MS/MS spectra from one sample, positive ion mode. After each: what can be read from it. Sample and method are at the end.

{"spectrum_id": "F1", "precursor_mz": 279.1590, "precursor_charge": "1+", "mass_to_charge": [57.071, 67.055, 81.070, 95.086, 109.101, 149.023, 150.027, 156.890, 174.900, 192.911, 210.921, 215.927, 219.174, 220.177], "h": [14, 2, 3, 4, 3, 100, 9, 3, 10, 16, 7, 5, 14, 3], "assignment": ["C4H9+", "", "", "", "", "C8H5O3+", "", "", "", "", "", "", "", ""]}
ID: Likely formula C16H22O4 ([M+H]+, ion C16H23O4+). (p = 0.98). tR 1835 s.
Structure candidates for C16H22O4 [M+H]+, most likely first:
  Dibutyl phthalate, CCCCOC(=O)c1ccccc1C(=O)OCCCC, p=0.18
  Diisobutyl phthalate, CC(C)COC(=O)c1ccccc1C(=O)OCC(C)C, p=0.06
  MEHP, CCCCC(CC)COC(=O)c1ccccc1C(=O)O, p=0.03
  none of these, p=0.73

{"spectrum_id": "F2", "precursor_mz": 450.3474, "precursor_charge": "1+", "mass_to_charge": [57.071, 69.070, 71.086, 81.070, 83.086, 85.101, 89.060, 94.065, 95.086, 109.101, 119.060, 195.092, 196.094, 212.118, 213.121, 256.263, 357.288, 450.346], "h": [3, 2, 3, 3, 2, 2, 3, 5, 4, 3, 10, 22, 2, 100, 15, 4, 4, 9], "assignment": ["", "", "", "", "", "", "", "C6H8N+", "C7H11+", "", "C7H7N2+", "C13H11N2+", "", "C13H14N3+", "", "", "", "C29H44N3O+ (precursor)"]}
ID: Likely formula C29H43N3O ([M+H]+, ion C29H44N3O+). (p = 0.93). tR 1855 s.
Structure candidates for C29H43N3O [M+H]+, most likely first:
  CCCCCCCCCCCCCCCC(=O)NC(=Nc1ccccc1)Nc1ccccc1 (in silico), p=0.22
  none of these, p=0.78

{"spectrum_id": "F3", "precursor_mz": 240.1130, "precursor_charge": "1+", "mass_to_charge": [57.071, 89.060, 94.065, 95.086, 104.050, 119.060, 120.064, 122.060, 130.966, 137.071, 147.055, 148.977, 158.949, 176.959, 192.911, 195.091, 196.095, 200.201, 200.237, 212.118, 223.086, 240.113], "h": [15, 16, 81, 8, 13, 85, 8, 37, 7, 16, 22, 8, 8, 16, 14, 100, 13, 21, 35, 7, 32, 60], "assignment": ["C4H9+", "", "C6H8N+", "", "C7H6N+", "C7H7N2+", "", "C7H8NO+", "", "C7H9N2O+", "C8H7N2O+ (loss of C6H7N)", "", "", "", "", "C13H11N2+ (loss of CH3NO)", "", "", "", "C13H14N3+ (loss of CO)", "C14H11N2O+ (loss of NH3)", "C14H14N3O+ (precursor)"]}
ID: Likely formula C14H13N3O ([M+H]+, ion C14H14N3O+). (p = 0.95). tR 1853 s.

{"spectrum_id": "F4", "precursor_mz": 324.2895, "precursor_charge": "1+", "mass_to_charge": [57.071, 62.061, 67.055, 69.070, 71.086, 81.070, 83.086, 84.960, 85.102, 88.022, 95.086, 109.101, 116.972, 121.101, 123.117, 135.117, 195.092, 212.119, 233.899, 243.884, 261.895, 284.294], "h": [20, 100, 11, 15, 9, 16, 11, 7, 8, 62, 15, 13, 6, 10, 7, 6, 11, 8, 21, 14, 31, 39], "assignment": ["C4H9+", "C2H8NO+", "C5H7+", "C5H9+", "C5H11+", "C6H9+", "C6H11+", "", "C6H13+", "", "C7H11+", "C8H13+", "", "C9H13+", "C9H15+", "C10H15+", "", "", "", "", "", ""]}
ID: [M+H]+ of NAE 18:2, C20H37NO2 (rule-based lipid annotation). tR 1837 s.

{"spectrum_id": "F5", "precursor_mz": 313.2733, "precursor_charge": "1+", "mass_to_charge": [57.034, 57.071, 67.055, 69.070, 71.086, 72.045, 81.070, 83.086, 84.960, 85.101, 88.022, 95.086, 97.101, 99.081, 109.101, 123.117, 157.064, 249.918, 250.900, 253.158, 267.928, 313.274], "h": [22, 100, 20, 26, 83, 18, 38, 28, 51, 47, 21, 54, 23, 26, 23, 17, 35, 39, 28, 26, 56, 44], "assignment": ["C3H5O+", "C4H9+", "C5H7+", "C5H9+", "C5H11+", "", "C6H9+", "C6H11+", "", "C6H13+", "", "C7H11+", "C7H13+", "C6H11O+", "C8H13+", "C9H15+", "", "", "", "", "", "C19H37O3+ (precursor)"]}
ID: The ion is C19H37O3+. (p = 1.00). tR 1854 s.

{"spectrum_id": "F6", "precursor_mz": 232.2271, "precursor_charge": "1+", "mass_to_charge": [57.071, 67.055, 71.086, 81.070, 86.097, 95.086, 100.112, 105.963, 109.101, 114.128, 123.117, 128.143, 131.001, 149.012, 149.953, 167.022, 172.169, 174.127, 186.185, 214.216, 215.088, 232.227], "h": [34, 19, 23, 32, 26, 36, 73, 31, 23, 17, 18, 88, 72, 98, 21, 19, 53, 41, 100, 20, 17, 35], "assignment": ["C4H9+", "C5H7+", "C5H11+", "C6H9+", "", "C7H11+", "", "", "C8H13+", "", "C9H15+", "", "", "", "", "", "C10H22NO+ (loss of C3H8O)", "", "C11H24NO+ (loss of C2H6O)", "C13H28NO+ (loss of H2O)", "", "C13H30NO2+ (precursor)"]}
ID: The ion is C13H30NO2+. (p = 0.91). tR 1847 s.

{"spectrum_id": "F7", "precursor_mz": 240.1129, "precursor_charge": "1+", "mass_to_charge": [57.071, 89.060, 94.065, 95.086, 104.050, 119.060, 120.064, 122.060, 130.966, 137.071, 147.055, 148.977, 174.901, 176.959, 192.911, 195.091, 196.095, 200.201, 200.237, 212.118, 223.086, 240.113], "h": [16, 18, 85, 11, 11, 93, 8, 40, 8, 19, 25, 10, 9, 16, 13, 100, 15, 18, 40, 9, 33, 59], "assignment": ["C4H9+", "", "C6H8N+", "", "C7H6N+", "C7H7N2+", "", "C7H8NO+", "", "C7H9N2O+", "C8H7N2O+ (loss of C6H7N)", "", "", "", "", "C13H11N2+ (loss of CH3NO)", "", "", "", "C13H14N3+ (loss of CO)", "C14H11N2O+ (loss of NH3)", "C14H14N3O+ (precursor)"]}
ID: Likely formula C14H13N3O ([M+H]+, ion C14H14N3O+). (p = 0.95). tR 1842 s.

{"spectrum_id": "F8", "precursor_mz": 310.1833, "precursor_charge": "1+", "mass_to_charge": [57.071, 67.055, 69.070, 71.086, 72.045, 73.048, 81.070, 83.086, 86.097, 95.086, 109.101, 116.118, 198.058, 199.061, 203.896, 212.118, 221.906, 254.120, 255.124, 292.143, 308.174, 310.183], "h": [22, 5, 8, 7, 90, 5, 6, 9, 9, 7, 6, 6, 59, 6, 5, 17, 9, 100, 18, 7, 14, 7], "assignment": ["C4H9+", "C5H7+", "C5H9+", "C5H11+", "C3H6NO+", "", "C6H9+", "C6H11+", "C5H12N+", "C7H11+", "C8H13+", "", "C9H12NO2S+", "", "", "", "", "C13H20NO2S+ (loss of C4H8)", "", "", "", "C17H28NO2S+ (precursor)"]}
ID: Likely formula C17H27NO2S ([M+H]+, ion C17H28NO2S+). (p = 0.95). tR 1839 s.

{"spectrum_id": "F9", "precursor_mz": 279.1590, "precursor_charge": "1+", "mass_to_charge": [57.071, 67.055, 81.070, 95.086, 149.023, 150.027, 156.890, 174.900, 192.911, 193.911, 197.916, 210.921, 215.927, 219.174, 220.178, 233.938, 236.171, 249.089], "h": [15, 2, 3, 3, 100, 10, 4, 11, 19, 2, 2, 10, 6, 16, 3, 3, 2, 3], "assignment": ["C4H9+", "", "", "", "C8H5O3+", "", "", "", "", "", "", "", "", "", "", "", "", ""]}
ID: Likely formula C16H22O4 ([M+H]+, ion C16H23O4+). (p = 0.98). tR 1857 s.
Structure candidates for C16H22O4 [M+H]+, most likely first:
  Dibutyl phthalate, CCCCOC(=O)c1ccccc1C(=O)OCCCC, p=0.18
  Diisobutyl phthalate, CC(C)COC(=O)c1ccccc1C(=O)OCC(C)C, p=0.06
  MEHP, CCCCC(CC)COC(=O)c1ccccc1C(=O)O, p=0.03
  none of these, p=0.73

{"spectrum_id": "F10", "precursor_mz": 254.1285, "precursor_charge": "1+", "mass_to_charge": [57.071, 69.070, 81.070, 94.065, 95.086, 98.984, 107.086, 109.101, 118.065, 119.061, 131.002, 136.076, 141.054, 162.065, 179.106, 195.091, 197.117, 198.120, 212.118, 213.121, 252.159, 254.129], "h": [35, 8, 14, 30, 12, 56, 7, 10, 51, 32, 8, 14, 52, 10, 16, 52, 85, 13, 100, 14, 10, 11], "assignment": ["C4H9+", "C5H9+", "C6H9+", "C6H8N+", "C7H11+", "", "C8H11+", "", "C8H8N+", "C7H7N2+", "", "C8H10NO+", "", "C8H8N3O+ (loss of C7H8)", "C9H13N3O+•", "C13H11N2+ (loss of C2H5NO)", "", "", "C13H14N3+ (loss of C2H2O)", "", "", "C15H16N3O+ (precursor)"]}
ID: Likely formula C15H15N3O ([M+H]+, ion C15H16N3O+). (p = 0.92). tR 1864 s.
Structure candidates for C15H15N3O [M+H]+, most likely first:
  N-(N,N'-diphenylcarbamimidoyl)acetamide, CC(=O)NC(=Nc1ccccc1)Nc1ccccc1, p=0.12
  CC(=O)N(C(N)=Nc1ccccc1)c1ccccc1 (in silico), p=0.04
  none of these, p=0.84

{"spectrum_id": "F11", "precursor_mz": 240.1129, "precursor_charge": "1+", "mass_to_charge": [57.071, 89.060, 94.065, 95.086, 104.050, 119.060, 120.064, 122.060, 130.966, 137.071, 147.055, 148.977, 158.949, 174.900, 176.958, 192.911, 195.092, 196.095, 200.201, 200.237, 223.086, 240.113], "h": [17, 14, 86, 8, 12, 88, 8, 40, 7, 18, 18, 8, 7, 10, 13, 14, 100, 15, 19, 35, 32, 60], "assignment": ["C4H9+", "", "C6H8N+", "", "C7H6N+", "C7H7N2+", "", "C7H8NO+", "", "C7H9N2O+", "C8H7N2O+ (loss of C6H7N)", "", "", "", "", "", "C13H11N2+ (loss of CH3NO)", "", "", "", "C14H11N2O+ (loss of NH3)", "C14H14N3O+ (precursor)"]}
ID: Likely formula C14H13N3O ([M+H]+, ion C14H14N3O+). (p = 0.95). tR 1864 s.

{"spectrum_id": "F12", "precursor_mz": 450.3475, "precursor_charge": "1+", "mass_to_charge": [57.070, 67.055, 71.086, 83.086, 85.102, 89.060, 94.065, 95.086, 109.101, 119.060, 133.086, 195.091, 196.094, 212.118, 213.121, 219.175, 256.263, 357.289, 450.349], "h": [4, 3, 2, 3, 2, 3, 5, 4, 3, 11, 2, 18, 3, 100, 14, 3, 6, 4, 10], "assignment": ["C4H9+", "", "", "", "", "", "C6H8N+", "C7H11+", "", "C7H7N2+", "", "C13H11N2+", "", "C13H14N3+", "", "", "C16H34NO+", "", "C29H44N3O+ (precursor)"]}
ID: Likely formula C29H43N3O ([M+H]+, ion C29H44N3O+). (p = 0.93). tR 1833 s.
Structure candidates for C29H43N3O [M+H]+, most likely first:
  CCCCCCCCCCCCCCCC(=O)NC(=Nc1ccccc1)Nc1ccccc1 (in silico), p=0.22
  none of these, p=0.78

{"spectrum_id": "F13", "precursor_mz": 264.2320, "precursor_charge": "1+", "mass_to_charge": [57.071, 69.070, 81.070, 83.086, 95.086, 101.950, 107.086, 109.101, 119.060, 119.961, 121.101, 137.971, 142.976, 146.071, 160.987, 178.998, 195.092, 219.174, 220.177, 264.232], "h": [5, 2, 4, 2, 5, 17, 2, 3, 6, 6, 3, 3, 13, 5, 18, 4, 7, 100, 19, 3], "assignment": ["C4H9+", "", "C6H9+", "", "C7H11+", "", "", "", "", "", "", "", "", "", "", "", "", "C15H23O+ (loss of C2H7N)", "", "C17H30NO+ (precursor)"]}
ID: The ion is C17H30NO+. (p = 0.92). tR 1853 s.

{"spectrum_id": "F14", "precursor_mz": 254.1285, "precursor_charge": "1+", "mass_to_charge": [57.071, 72.045, 81.070, 94.065, 95.086, 98.984, 109.101, 118.065, 119.060, 136.076, 141.054, 162.066, 179.106, 195.092, 197.117, 198.058, 198.120, 212.118, 213.121, 214.033, 223.038, 254.127], "h": [34, 9, 13, 26, 12, 56, 7, 46, 31, 13, 47, 7, 15, 49, 74, 10, 10, 100, 11, 7, 15, 9], "assignment": ["C4H9+", "C3H6NO+", "C6H9+", "C6H8N+", "C7H11+", "", "", "C8H8N+", "C7H7N2+", "C8H10NO+", "", "C8H8N3O+ (loss of C7H8)", "C9H13N3O+•", "C13H11N2+ (loss of C2H5NO)", "", "", "", "C13H14N3+ (loss of C2H2O)", "", "", "", "C15H16N3O+ (precursor)"]}
ID: Likely formula C15H15N3O ([M+H]+, ion C15H16N3O+). (p = 0.91). tR 1829 s.
Structure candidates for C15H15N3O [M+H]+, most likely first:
  N-(N,N'-diphenylcarbamimidoyl)acetamide, CC(=O)NC(=Nc1ccccc1)Nc1ccccc1, p=0.12
  CC(=O)N(C(N)=Nc1ccccc1)c1ccccc1 (in silico), p=0.04
  none of these, p=0.84

{"spectrum_id": "F15", "precursor_mz": 324.2896, "precursor_charge": "1+", "mass_to_charge": [57.071, 62.061, 69.070, 71.086, 81.070, 83.086, 84.960, 88.022, 93.037, 95.086, 97.102, 107.086, 109.101, 119.993, 135.081, 195.092, 212.118, 233.900, 238.879, 243.884, 261.894, 284.294], "h": [27, 100, 10, 13, 16, 11, 9, 70, 8, 16, 7, 8, 14, 7, 8, 10, 11, 22, 8, 15, 37, 46], "assignment": ["C4H9+", "C2H8NO+", "C5H9+", "C5H11+", "C6H9+", "C6H11+", "", "", "", "C7H11+", "C7H13+", "C8H11+", "C8H13+", "", "C9H11O+", "", "", "", "", "", "", ""]}
ID: Fragments are those of a N-acylethanolamine. Mass fits NAE 18:2, C20H37NO2, as [M+H]+. tR 1848 s.

{"spectrum_id": "F16", "precursor_mz": 240.1129, "precursor_charge": "1+", "mass_to_charge": [57.071, 89.060, 94.065, 95.086, 104.050, 119.060, 122.060, 130.967, 137.071, 147.055, 158.949, 174.900, 175.962, 176.959, 192.911, 195.091, 196.096, 200.201, 200.237, 212.118, 223.087, 240.113], "h": [16, 17, 84, 8, 13, 83, 40, 8, 16, 18, 9, 8, 8, 18, 13, 100, 15, 21, 39, 10, 28, 61], "assignment": ["C4H9+", "", "C6H8N+", "", "C7H6N+", "C7H7N2+", "C7H8NO+", "", "C7H9N2O+", "C8H7N2O+ (loss of C6H7N)", "", "", "", "", "", "C13H11N2+ (loss of CH3NO)", "", "", "", "C13H14N3+ (loss of CO)", "C14H11N2O+ (loss of NH3)", "C14H14N3O+ (precursor)"]}
ID: Likely formula C14H13N3O ([M+H]+, ion C14H14N3O+). (p = 0.95). tR 1831 s.

{"spectrum_id": "F17", "precursor_mz": 324.2895, "precursor_charge": "1+", "mass_to_charge": [57.071, 62.061, 67.055, 69.070, 71.086, 81.070, 83.086, 84.960, 88.022, 95.086, 97.101, 107.086, 109.101, 116.972, 123.117, 135.081, 195.092, 212.118, 233.899, 243.884, 261.895, 284.294], "h": [27, 100, 11, 23, 12, 15, 10, 15, 85, 17, 9, 12, 12, 10, 9, 13, 13, 13, 39, 25, 52, 63], "assignment": ["C4H9+", "C2H8NO+", "C5H7+", "C5H9+", "C5H11+", "C6H9+", "C6H11+", "", "", "C7H11+", "C7H13+", "C8H11+", "C8H13+", "", "C9H15+", "C9H11O+", "", "", "", "", "", ""]}
ID: Level 3: NAE 18:2 | C20H37NO2 | [M+H]+. The chain is known only by its carbons and double bonds. tR 1859 s.

{"spectrum_id": "F18", "precursor_mz": 264.2320, "precursor_charge": "1+", "mass_to_charge": [57.070, 71.085, 81.069, 95.085, 101.950, 109.100, 119.060, 119.961, 121.100, 132.101, 142.976, 146.072, 160.987, 178.998, 195.091, 219.174, 220.177, 225.042, 256.263, 264.232], "h": [4, 2, 4, 4, 19, 3, 5, 7, 3, 3, 14, 4, 23, 4, 6, 100, 18, 3, 4, 3], "assignment": ["C4H9+", "", "C6H9+", "C7H11+", "", "", "", "", "", "", "", "", "", "", "", "C15H23O+ (loss of C2H7N)", "", "", "", "C17H30NO+ (precursor)"]}
ID: The ion is C17H30NO+. Likely class: Benzene and substituted derivatives. (p = 0.92). tR 1830 s.

{"spectrum_id": "F19", "precursor_mz": 279.1590, "precursor_charge": "1+", "mass_to_charge": [57.071, 67.055, 81.070, 95.086, 109.101, 149.023, 150.027, 156.890, 174.900, 192.911, 210.921, 215.927, 219.174, 220.177, 233.937, 249.090], "h": [14, 2, 3, 4, 2, 100, 9, 4, 10, 19, 7, 6, 16, 4, 2, 3], "assignment": ["C4H9+", "", "", "", "", "C8H5O3+", "", "", "", "", "", "", "", "", "", ""]}
ID: Likely formula C16H22O4 ([M+H]+, ion C16H23O4+). Likely class: Benzene and substituted derivatives. (p = 0.98). tR 1846 s.
Structure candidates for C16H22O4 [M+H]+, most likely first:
  Dibutyl phthalate, CCCCOC(=O)c1ccccc1C(=O)OCCCC, p=0.18
  Diisobutyl phthalate, CC(C)COC(=O)c1ccccc1C(=O)OCC(C)C, p=0.06
  MEHP, CCCCC(CC)COC(=O)c1ccccc1C(=O)O, p=0.03
  none of these, p=0.73

{"spectrum_id": "F20", "precursor_mz": 419.3153, "precursor_charge": "1+", "mass_to_charge": [57.071, 67.055, 71.086, 81.070, 85.102, 93.070, 95.086, 106.065, 109.065, 109.101, 121.101, 123.117, 149.023, 155.010, 163.016, 202.107, 212.118, 216.124, 279.053, 283.262, 297.063, 340.322], "h": [68, 12, 100, 31, 56, 13, 22, 16, 15, 16, 12, 31, 84, 27, 15, 13, 14, 24, 16, 18, 22, 24], "assignment": ["C4H9+", "C5H7+", "C5H11+", "C6H9+", "C6H13+", "C7H9+", "C7H11+", "", "C7H9O+", "C8H13+", "C9H13+", "C9H15+", "C8H5O3+", "", "", "", "", "", "", "", "", ""]}
ID: The ion is C26H43O4+. (p = 0.99). tR 1845 s.
Structure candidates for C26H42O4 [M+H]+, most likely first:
  Maxacalcitol, C=C1C(=CC=C2CCCC3(C)C2CCC3C(C)OCCC(C)(C)O)CC(O)CC1O, p=0.10
  Diisononyl phthalate, CC(C)CCCCCCOC(=O)c1ccccc1C(=O)OCCCCCCC(C)C, p=0.04
  none of these, p=0.86

{"spectrum_id": "F21", "precursor_mz": 264.2319, "precursor_charge": "1+", "mass_to_charge": [57.071, 67.055, 71.086, 81.070, 83.086, 95.086, 97.102, 101.950, 109.101, 119.060, 119.961, 137.971, 142.976, 146.071, 160.987, 178.998, 195.091, 219.174, 219.196, 220.177, 256.263, 264.232], "h": [6, 2, 2, 4, 2, 5, 2, 17, 3, 6, 6, 2, 15, 5, 21, 4, 7, 100, 2, 18, 3, 4], "assignment": ["C4H9+", "", "", "C6H9+", "", "C7H11+", "", "", "", "", "", "", "", "", "", "", "", "C15H23O+ (loss of C2H7N)", "", "", "", "C17H30NO+ (precursor)"]}
ID: The ion is C17H30NO+. (p = 0.92). tR 1841 s.

{"spectrum_id": "F22", "precursor_mz": 450.3474, "precursor_charge": "1+", "mass_to_charge": [57.070, 69.070, 71.086, 81.070, 85.101, 89.060, 94.066, 95.086, 109.101, 119.061, 133.101, 195.092, 196.095, 212.118, 213.121, 256.263, 357.290, 450.347], "h": [3, 2, 3, 4, 4, 3, 6, 4, 2, 11, 2, 22, 4, 100, 16, 4, 4, 9], "assignment": ["", "", "", "C6H9+", "", "", "C6H8N+", "", "", "C7H7N2+", "", "C13H11N2+", "", "C13H14N3+", "", "", "", "C29H44N3O+ (precursor)"]}
ID: Likely formula C29H43N3O ([M+H]+, ion C29H44N3O+). (p = 0.93). tR 1844 s.
Structure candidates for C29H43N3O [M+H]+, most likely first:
  CCCCCCCCCCCCCCCC(=O)NC(=Nc1ccccc1)Nc1ccccc1 (in silico), p=0.22
  none of these, p=0.78

{"spectrum_id": "F23", "precursor_mz": 264.2321, "precursor_charge": "1+", "mass_to_charge": [57.071, 69.070, 71.086, 81.070, 83.086, 93.070, 95.086, 101.950, 109.101, 119.060, 119.960, 121.101, 142.976, 146.071, 160.987, 178.998, 195.091, 219.174, 220.177, 256.263, 264.233], "h": [5, 2, 2, 3, 3, 3, 4, 15, 3, 6, 6, 2, 14, 6, 20, 4, 6, 100, 19, 3, 4], "assignment": ["C4H9+", "", "", "", "", "", "C7H11+", "", "", "", "", "", "", "", "", "", "", "C15H23O+ (loss of C2H7N)", "", "", "C17H30NO+ (precursor)"]}
ID: The ion is C17H30NO+. (p = 0.92). tR 1864 s.

{"spectrum_id": "F24", "precursor_mz": 310.1833, "precursor_charge": "1+", "mass_to_charge": [57.071, 67.055, 69.070, 71.086, 72.045, 81.070, 83.086, 85.101, 86.097, 93.070, 95.086, 109.101, 114.091, 116.118, 198.058, 199.060, 212.118, 221.906, 254.120, 255.123, 292.144, 308.174], "h": [20, 7, 11, 13, 87, 11, 13, 7, 7, 6, 10, 7, 7, 7, 66, 8, 23, 9, 100, 16, 7, 17], "assignment": ["C4H9+", "C5H7+", "C5H9+", "C5H11+", "C3H6NO+", "C6H9+", "C6H11+", "C6H13+", "C5H12N+", "C7H9+", "C7H11+", "C8H13+", "C6H12NO+", "", "C9H12NO2S+", "", "", "", "C13H20NO2S+ (loss of C4H8)", "", "", ""]}
ID: Likely formula C17H27NO2S ([M+H]+, ion C17H28NO2S+). (p = 0.95). tR 1850 s.

{"spectrum_id": "F25", "precursor_mz": 324.2894, "precursor_charge": "1+", "mass_to_charge": [57.071, 62.061, 67.055, 69.070, 71.086, 81.070, 83.086, 84.960, 88.022, 95.086, 109.101, 121.101, 123.117, 133.101, 135.080, 195.092, 212.118, 233.899, 238.879, 243.884, 261.894, 284.294], "h": [15, 100, 6, 12, 9, 17, 7, 5, 44, 14, 10, 6, 5, 4, 6, 6, 5, 15, 5, 8, 22, 25], "assignment": ["C4H9+", "C2H8NO+", "C5H7+", "C5H9+", "C5H11+", "C6H9+", "C6H11+", "", "", "C7H11+", "C8H13+", "C9H13+", "C9H15+", "C10H13+", "C9H11O+", "", "", "", "", "", "", ""]}
ID: [M+H]+ of NAE 18:2, C20H37NO2 (rule-based lipid annotation). tR 1826 s.

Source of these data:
Organism: Nelumbo nucifera
Mass spectrometer: Q Exactive
Study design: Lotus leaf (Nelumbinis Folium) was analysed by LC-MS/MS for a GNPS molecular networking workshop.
This injection: method: Q Exactive; material: leaf
Study: Workshop molecular network
Keywords: Lotus leaf (Nelumbinis Folium), GNPS
